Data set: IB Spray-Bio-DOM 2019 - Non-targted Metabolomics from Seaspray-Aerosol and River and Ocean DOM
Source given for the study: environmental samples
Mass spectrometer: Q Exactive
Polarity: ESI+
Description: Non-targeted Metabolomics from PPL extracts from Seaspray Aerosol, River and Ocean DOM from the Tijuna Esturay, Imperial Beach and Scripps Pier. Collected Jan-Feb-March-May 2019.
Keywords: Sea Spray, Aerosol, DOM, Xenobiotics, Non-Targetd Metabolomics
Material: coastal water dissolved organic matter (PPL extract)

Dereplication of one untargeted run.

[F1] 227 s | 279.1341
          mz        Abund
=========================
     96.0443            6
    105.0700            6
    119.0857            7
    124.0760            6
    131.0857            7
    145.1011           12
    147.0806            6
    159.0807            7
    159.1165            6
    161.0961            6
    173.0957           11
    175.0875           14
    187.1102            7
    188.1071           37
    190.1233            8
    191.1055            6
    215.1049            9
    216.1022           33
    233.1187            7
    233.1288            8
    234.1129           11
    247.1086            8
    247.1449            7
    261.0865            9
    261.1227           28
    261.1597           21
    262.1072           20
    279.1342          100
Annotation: Ion formula probably C14H19N2O4+. (p = 0.90).
Assigned peaks: 279.1342 = precursor | 262.1072 = C14H16NO4+ (loss of NH3) | 261.1227 = C14H17N2O3+ (loss of H2O) | 247.1086 = C13H15N2O3+ (loss of CH4O) | 234.1129 = C13H16NO3+ (loss of CH3NO) | 233.1288 = C13H17N2O2+ (loss of CH2O2) | 216.1022 = C13H14NO2+ (loss of CH5NO2) | 190.1233 = C12H16NO+ (loss of C2H3NO3) | 188.1071 = C12H14NO+ (loss of C2H5NO3) | 175.0875 = C10H11N2O+ (loss of C4H8O3) | 173.0957 = C12H13O+ (loss of C2H6N2O3) | 161.0961 = C11H13O+ (loss of C3H6N2O3) | 159.1165 = C12H15+ (loss of C2H4N2O4) | 159.0807 = C11H11O+ (loss of C3H8N2O3) | 147.0806 = C10H11O+ (loss of C4H8N2O3) | 145.1011 = C11H13+ (loss of C3H6N2O4) | 131.0857 = C10H11+ (loss of C4H8N2O4) | 124.0760 = C7H10NO+ (loss of C7H9NO3) | 119.0857 = C9H11+ (loss of C5H8N2O4) | 105.0700 = C8H9+ (loss of C6H10N2O4) | 96.0443 = C5H6NO+ (loss of C9H13NO3)

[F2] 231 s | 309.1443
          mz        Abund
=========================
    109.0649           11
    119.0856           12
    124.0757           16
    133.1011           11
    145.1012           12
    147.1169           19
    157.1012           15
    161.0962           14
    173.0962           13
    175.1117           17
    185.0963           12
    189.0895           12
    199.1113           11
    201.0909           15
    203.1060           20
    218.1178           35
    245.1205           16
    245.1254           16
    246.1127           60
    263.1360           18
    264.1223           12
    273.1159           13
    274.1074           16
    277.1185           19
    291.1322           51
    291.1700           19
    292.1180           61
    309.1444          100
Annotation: Composition C15H21N2O5+; not identified further. (p = 0.99).
Assigned peaks: 309.1444 = precursor | 292.1180 = C15H18NO5+ (loss of NH3) | 277.1185 = C14H17N2O4+ (loss of CH4O) | 274.1074 = C15H16NO4+ (loss of H2O + NH3) | 264.1223 = C14H18NO4+ (loss of CH3NO) | 246.1127 = C14H16NO3+ (loss of CH5NO2) | 218.1178 = C13H16NO2+ (loss of C2H5NO3) | 203.1060 = C13H15O2+ (loss of C2H6N2O3) | 201.0909 = C13H13O2+ (loss of C2H8N2O3) | 199.1113 = C14H15O+ (loss of CH6N2O4) | 185.0963 = C13H13O+ (loss of C2H8N2O4) | 175.1117 = C12H15O+ (loss of C3H6N2O4) | 173.0962 = C12H13O+ (loss of C3H8N2O4) | 161.0962 = C11H13O+ (loss of C4H8N2O4) | 157.1012 = C12H13+ (loss of C3H8N2O5) | 147.1169 = C11H15+ (loss of C4H6N2O5) | 145.1012 = C11H13+ (loss of C4H8N2O5) | 133.1011 = C10H13+ (loss of C5H8N2O5) | 124.0757 = C7H10NO+ (loss of C8H11NO4) | 119.0856 = C9H11+ (loss of C6H10N2O5) | 109.0649 = C7H9O+

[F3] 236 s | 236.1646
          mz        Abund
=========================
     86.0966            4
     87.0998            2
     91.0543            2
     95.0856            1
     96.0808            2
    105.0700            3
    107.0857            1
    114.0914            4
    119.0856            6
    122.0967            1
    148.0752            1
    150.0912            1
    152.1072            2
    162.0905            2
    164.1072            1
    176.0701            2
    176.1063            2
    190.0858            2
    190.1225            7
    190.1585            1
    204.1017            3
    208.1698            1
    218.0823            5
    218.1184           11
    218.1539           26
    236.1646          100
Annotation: Composition C14H22NO2+; not identified further. (p = 1.00).
Assigned peaks: 236.1646 = precursor | 218.1539 = C14H20NO+ (loss of H2O) | 208.1698 = C13H22NO+ (loss of CO) | 190.1585 = C13H20N+ (loss of CH2O2) | 190.1225 = C12H16NO+ (loss of C2H6O) | 176.1063 = C11H14NO+ (loss of C3H8O) | 164.1072 = C10H14NO+ (loss of C4H8O) | 162.0905 = C10H12NO+ (loss of C4H10O) | 152.1072 = C9H14NO+ (loss of C5H8O) | 150.0912 = C9H12NO+ (loss of C5H10O) | 148.0752 = C9H10NO+ (loss of C5H12O) | 122.0967 = C8H12N+ (loss of C6H10O2) | 119.0856 = C9H11+ (loss of C5H11NO2) | 114.0914 = C6H12NO+ (loss of C8H10O) | 107.0857 = C8H11+ (loss of C6H11NO2) | 105.0700 = C8H9+ (loss of C6H13NO2) | 96.0808 = C6H10N+ (loss of C8H12O2) | 95.0856 = C7H11+ (loss of C7H11NO2) | 91.0543 = C7H7+ (loss of C7H15NO2) | 86.0966 = C5H12N+ (loss of C9H10O2)

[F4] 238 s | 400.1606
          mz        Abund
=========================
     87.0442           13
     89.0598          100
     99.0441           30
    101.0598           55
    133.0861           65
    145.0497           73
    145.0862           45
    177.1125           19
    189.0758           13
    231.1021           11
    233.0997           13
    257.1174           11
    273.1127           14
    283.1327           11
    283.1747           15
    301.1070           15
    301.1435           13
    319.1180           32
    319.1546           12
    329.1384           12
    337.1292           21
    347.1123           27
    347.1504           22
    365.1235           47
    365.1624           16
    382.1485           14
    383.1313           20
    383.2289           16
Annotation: Composition C18H26NO9+; not identified further. (p = 1.00).
Assigned peaks: 365.1235 = C18H21O8+ (loss of H2O + NH3) | 347.1123 = C18H19O7+ (loss of 2 H2O + NH3) | 337.1292 = C17H21O7+ (loss of CH5NO2) | 319.1180 = C17H19O6+ (loss of CH7NO3) | 301.1070 = C17H17O5+ (loss of CH9NO4) | 273.1127 = C16H17O4+ (loss of C2H9NO5) | 257.1174 = C16H17O3+ (loss of C2H9NO6) | 231.1021 = C14H15O3+ (loss of C4H11NO6) | 189.0758 = C8H13O5+ | 177.1125 = C8H17O4+ | 145.0862 = C7H13O3+ | 145.0497 = C6H9O4+ | 133.0861 = C6H13O3+ | 101.0598 = C5H9O2+ | 99.0441 = C5H7O2+ | 89.0598 = C4H9O2+ | 87.0442 = C4H7O2+

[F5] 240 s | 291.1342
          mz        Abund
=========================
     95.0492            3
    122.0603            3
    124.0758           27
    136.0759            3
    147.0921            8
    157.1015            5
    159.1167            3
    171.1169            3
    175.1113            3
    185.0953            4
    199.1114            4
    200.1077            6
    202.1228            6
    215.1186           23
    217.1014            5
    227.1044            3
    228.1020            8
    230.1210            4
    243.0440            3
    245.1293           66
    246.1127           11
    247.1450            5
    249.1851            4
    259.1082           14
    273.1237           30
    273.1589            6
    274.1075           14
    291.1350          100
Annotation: Composition C15H19N2O4+; not identified further. (p = 1.00).
Assigned peaks: 291.1350 = precursor | 274.1075 = C15H16NO4+ (loss of NH3) | 273.1237 = C15H17N2O3+ (loss of H2O) | 259.1082 = C14H15N2O3+ (loss of CH4O) | 247.1450 = C14H19N2O2+ (loss of CO2) | 246.1127 = C14H16NO3+ (loss of CH3NO) | 245.1293 = C14H17N2O2+ (loss of CH2O2) | 228.1020 = C14H14NO2+ (loss of CH5NO2) | 215.1186 = C13H15N2O+ (loss of C2H4O3) | 202.1228 = C13H16NO+ (loss of C2H3NO3) | 200.1077 = C13H14NO+ (loss of C2H5NO3) | 199.1114 = C14H15O+ (loss of CH4N2O3) | 185.0953 = C13H13O+ (loss of C2H6N2O3) | 175.1113 = C12H15O+ (loss of C3H4N2O3) | 171.1169 = C13H15+ (loss of C2H4N2O4) | 159.1167 = C12H15+ (loss of C3H4N2O4) | 157.1015 = C12H13+ (loss of C3H6N2O4) | 147.0921 = C9H11N2+ (loss of C6H8O4) | 136.0759 = C8H10NO+ (loss of C7H9NO3) | 124.0758 = C7H10NO+ (loss of C8H9NO3) | 122.0603 = C7H8NO+ (loss of C8H11NO3) | 95.0492 = C6H7O+ (loss of C9H12N2O3)

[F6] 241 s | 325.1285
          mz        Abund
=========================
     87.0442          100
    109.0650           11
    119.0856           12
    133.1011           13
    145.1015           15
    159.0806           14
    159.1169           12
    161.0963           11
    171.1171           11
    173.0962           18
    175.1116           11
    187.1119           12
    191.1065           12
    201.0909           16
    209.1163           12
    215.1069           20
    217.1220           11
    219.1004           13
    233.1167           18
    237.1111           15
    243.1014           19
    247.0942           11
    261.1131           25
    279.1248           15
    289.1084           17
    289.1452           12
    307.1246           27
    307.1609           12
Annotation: Likely formula C16H20O7 ([M+H]+, ion C16H21O7+). (p = 0.97).
Assigned peaks: 261.1131 = C15H17O4+ (loss of CH2O2 + H2O) | 243.1014 = C15H15O3+ (loss of CH6O4) | 233.1167 = C14H17O3+ (loss of C2H4O4) | 217.1220 = C14H17O2+ (loss of C2H4O5) | 215.1069 = C14H15O2+ (loss of C2H6O5) | 201.0909 = C13H13O2+ (loss of C3H8O5) | 191.1065 = C12H15O2+ (loss of C4H6O5) | 187.1119 = C13H15O+ (loss of C3H6O6) | 175.1116 = C12H15O+ (loss of C4H6O6) | 173.0962 = C12H13O+ (loss of C4H8O6) | 171.1171 = C13H15+ (loss of C3H6O7) | 161.0963 = C11H13O+ (loss of C5H8O6) | 159.1169 = C12H15+ (loss of C4H6O7) | 159.0806 = C11H11O+ (loss of C5H10O6) | 145.1015 = C11H13+ (loss of C5H8O7) | 133.1011 = C10H13+ (loss of C6H8O7) | 119.0856 = C9H11+ | 109.0650 = C7H9O+ | 87.0442 = C4H7O2+

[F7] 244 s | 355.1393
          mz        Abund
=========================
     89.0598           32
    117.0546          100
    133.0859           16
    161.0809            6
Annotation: Composition C17H23O8+; not identified further. (p = 0.96).
Assigned peaks: 161.0809 = C7H13O4+ (loss of C10H10O4) | 133.0859 = C6H13O3+ | 117.0546 = C5H9O3+ | 89.0598 = C4H9O2+

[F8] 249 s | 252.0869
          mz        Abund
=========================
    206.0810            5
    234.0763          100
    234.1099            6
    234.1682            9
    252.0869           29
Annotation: Composition C12H14NO5+; not identified further. (p = 1.00).
Assigned peaks: 252.0869 = precursor | 234.0763 = C12H12NO4+ (loss of H2O) | 206.0810 = C11H12NO3+ (loss of CH2O2)

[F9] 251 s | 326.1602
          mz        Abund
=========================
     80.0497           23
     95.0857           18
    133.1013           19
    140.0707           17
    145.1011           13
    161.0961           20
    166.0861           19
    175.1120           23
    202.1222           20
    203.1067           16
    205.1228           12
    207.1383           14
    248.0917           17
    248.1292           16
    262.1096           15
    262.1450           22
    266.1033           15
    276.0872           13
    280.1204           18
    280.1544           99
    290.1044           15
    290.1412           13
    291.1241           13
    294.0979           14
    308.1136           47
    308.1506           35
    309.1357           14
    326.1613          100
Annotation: Likely formula C16H23NO6 ([M+H]+, ion C16H24NO6+). Class: Carboxylic acids and derivatives. (p = 0.96).
Structure candidates for C16H23NO6 [M+H]+, most likely first: 0.09 COC(=O)CC1C(C(C)=CC=CC(C)C(=O)O)CNC1C(=O)O (in silico) | 0.06 CC(=CC=CC(C)(C)C(=O)O)C1CNC(C(=O)O)C1CC(=O)O | 0.03 COC(=O)C(C)C=CC=C(C)C1CNC(C(=O)O)C1CC(=O)O (in silico) | 0.82 not listed
Assigned peaks: 326.1613 = precursor | 280.1544 = C15H22NO4+ (loss of CH2O2) | 266.1033 = C13H16NO5+ (loss of C3H8O) | 248.1292 = C14H18NO3+ (loss of C2H6O3) | 248.0917 = C13H14NO4+ (loss of C3H10O2) | 207.1383 = C13H19O2+ (loss of C3H5NO4) | 205.1228 = C13H17O2+ (loss of C3H7NO4) | 203.1067 = C13H15O2+ (loss of C3H9NO4) | 202.1222 = C13H16NO+ (loss of C3H8O5) | 175.1120 = C12H15O+ (loss of C4H9NO5) | 166.0861 = C9H12NO2+ (loss of C7H12O4) | 161.0961 = C11H13O+ (loss of C5H11NO5) | 145.1011 = C11H13+ (loss of C5H11NO6) | 140.0707 = C7H10NO2+ (loss of C9H14O4) | 133.1013 = C10H13+ (loss of C6H11NO6) | 95.0857 = C7H11+ | 80.0497 = C5H6N+

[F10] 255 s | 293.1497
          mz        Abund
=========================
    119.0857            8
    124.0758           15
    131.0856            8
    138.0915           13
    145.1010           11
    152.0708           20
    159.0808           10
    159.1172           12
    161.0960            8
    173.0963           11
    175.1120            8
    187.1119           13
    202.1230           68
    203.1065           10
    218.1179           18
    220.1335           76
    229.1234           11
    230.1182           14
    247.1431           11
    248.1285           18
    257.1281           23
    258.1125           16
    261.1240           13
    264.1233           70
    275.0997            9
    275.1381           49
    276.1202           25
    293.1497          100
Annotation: Likely formula C15H20N2O4 ([M+H]+, ion C15H21N2O4+). (p = 0.89).
Assigned peaks: 293.1497 = precursor | 264.1233 = C14H18NO4+ (loss of CH3N) | 261.1240 = C14H17N2O3+ (loss of CH4O) | 258.1125 = C15H16NO3+ (loss of H2O + NH3) | 257.1281 = C15H17N2O2+ (loss of 2 H2O) | 248.1285 = C14H18NO3+ (loss of CH3NO) | 230.1182 = C14H16NO2+ (loss of CH5NO2) | 220.1335 = C13H18NO2+ (loss of C2H3NO2) | 218.1179 = C13H16NO2+ (loss of C2H5NO2) | 203.1065 = C13H15O2+ (loss of C2H6N2O2) | 202.1230 = C13H16NO+ (loss of C2H5NO3) | 187.1119 = C13H15O+ (loss of C2H6N2O3) | 175.1120 = C12H15O+ (loss of C3H6N2O3) | 173.0963 = C12H13O+ (loss of C3H8N2O3) | 161.0960 = C11H13O+ (loss of C4H8N2O3) | 159.1172 = C12H15+ (loss of C3H6N2O4) | 159.0808 = C11H11O+ (loss of C4H10N2O3) | 152.0708 = C8H10NO2+ (loss of C7H11NO2) | 145.1010 = C11H13+ (loss of C4H8N2O4) | 138.0915 = C8H12NO+ (loss of C7H9NO3) | 131.0856 = C10H11+ (loss of C5H10N2O4) | 124.0758 = C7H10NO+ (loss of C8H11NO3) | 119.0857 = C9H11+ (loss of C6H10N2O4)

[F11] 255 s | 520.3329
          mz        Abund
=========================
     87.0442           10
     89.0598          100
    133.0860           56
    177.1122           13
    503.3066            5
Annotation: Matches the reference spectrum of undecaethylene glycol. Formula C22H46O12, ion [M+NH4]+, structure OCCOCCOCCOCCOCCOCCOCCOCCOCCOCCOCCO. (Organooxygen compounds).
Assigned peaks: 503.3066 = C22H47O12+ (loss of NH3) | 177.1122 = C8H17O4+ | 133.0860 = C6H13O3+ | 89.0598 = C4H9O2+ | 87.0442 = C4H7O2+

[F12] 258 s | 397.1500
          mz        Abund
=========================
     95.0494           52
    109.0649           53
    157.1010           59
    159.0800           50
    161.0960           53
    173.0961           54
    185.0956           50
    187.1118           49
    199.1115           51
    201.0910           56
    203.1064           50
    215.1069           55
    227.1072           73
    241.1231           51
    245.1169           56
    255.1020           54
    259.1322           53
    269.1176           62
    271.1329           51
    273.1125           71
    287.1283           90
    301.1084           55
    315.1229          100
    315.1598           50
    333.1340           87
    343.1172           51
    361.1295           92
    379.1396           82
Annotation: Likely formula C19H24O9 ([M+H]+, ion C19H25O9+). (p = 0.94).
Assigned peaks: 379.1396 = C19H23O8+ (loss of H2O) | 343.1172 = C19H19O6+ (loss of 3 H2O) | 333.1340 = C18H21O6+ (loss of CH2O2 + H2O) | 315.1229 = C18H19O5+ (loss of CH6O4) | 287.1283 = C17H19O4+ (loss of C2H6O5) | 273.1125 = C16H17O4+ (loss of C3H8O5) | 271.1329 = C17H19O3+ (loss of C2H6O6) | 269.1176 = C17H17O3+ (loss of C2H8O6) | 259.1322 = C16H19O3+ (loss of C3H6O6) | 255.1020 = C16H15O3+ (loss of C3H10O6) | 245.1169 = C15H17O3+ (loss of C4H8O6) | 241.1231 = C16H17O2+ (loss of C3H8O7) | 227.1072 = C15H15O2+ (loss of C4H10O7) | 215.1069 = C14H15O2+ (loss of C5H10O7) | 203.1064 = C13H15O2+ (loss of C6H10O7) | 201.0910 = C13H13O2+ (loss of C6H12O7) | 199.1115 = C14H15O+ (loss of C5H10O8) | 187.1118 = C13H15O+ | 185.0956 = C13H13O+ | 173.0961 = C12H13O+ | 161.0960 = C11H13O+ | 159.0800 = C11H11O+ | 157.1010 = C12H13+ | 109.0649 = C7H9O+ | 95.0494 = C6H7O+
